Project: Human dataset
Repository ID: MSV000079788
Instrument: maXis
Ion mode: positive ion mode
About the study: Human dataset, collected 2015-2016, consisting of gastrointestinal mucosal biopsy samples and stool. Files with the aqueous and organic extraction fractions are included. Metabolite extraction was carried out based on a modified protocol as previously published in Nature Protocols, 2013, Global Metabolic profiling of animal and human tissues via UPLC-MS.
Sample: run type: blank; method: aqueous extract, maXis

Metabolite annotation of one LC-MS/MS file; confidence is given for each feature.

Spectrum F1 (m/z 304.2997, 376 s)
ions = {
    91.0540: (38, "C7H7+"),
    135.1210: 11,
    155.0858: 11,
    175.1436: 10,
    176.9883: 10,
    182.1099: 10,
    201.0834: 12,
    212.2363: (100, "C14H30N+ (C7H8 lost)"),
    213.2381: 15,
    227.1741: 10,
    229.0684: 11,
    259.9739: 15,
    286.2559: 10,
    304.2979: (78, "C21H38N+ (precursor)")
}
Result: The ion is C21H38N+. Estimated probability 1.00.

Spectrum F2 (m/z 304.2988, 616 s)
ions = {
    91.0532: (32, "C7H7+"),
    129.0246: 6,
    135.9265: 6,
    153.1292: 7,
    160.9704: 6,
    161.1268: 5,
    167.9727: 6,
    171.0211: 5,
    212.1546: 6,
    212.2354: (100, "C14H30N+ (C7H8 lost)"),
    213.2387: 27,
    223.0527: 6,
    243.1754: 7,
    304.3007: (54, "C21H38N+ (precursor)")
}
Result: The ion is C21H38N+. Estimated probability 1.00.

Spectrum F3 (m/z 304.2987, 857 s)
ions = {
    91.0540: (30, "C7H7+"),
    98.0962: (7, "C6H12N+"),
    100.9936: 7,
    103.9028: 10,
    113.9388: 8,
    153.0041: 11,
    168.0937: 7,
    212.2373: (100, "C14H30N+ (C7H8 lost)"),
    213.2384: 22,
    219.1688: 8,
    220.9409: 8,
    233.1904: 8,
    282.0810: 7,
    304.3002: (84, "C21H38N+ (precursor)")
}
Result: The ion is C21H38N+. Class: Benzene and substituted derivatives. Estimated probability 1.00.

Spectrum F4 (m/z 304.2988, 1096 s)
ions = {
    53.9471: 10,
    91.0530: (30, "C7H7+"),
    92.0593: 11,
    137.1528: 13,
    143.0913: 10,
    165.9768: 10,
    194.9804: 11,
    210.9835: 12,
    212.2351: (100, "C14H30N+ (C7H8 lost)"),
    213.2384: 19,
    226.2284: 11,
    251.1091: 11,
    285.2211: 10,
    304.2986: (57, "C21H38N+ (precursor)")
}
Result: The ion is C21H38N+. Estimated probability 0.99.
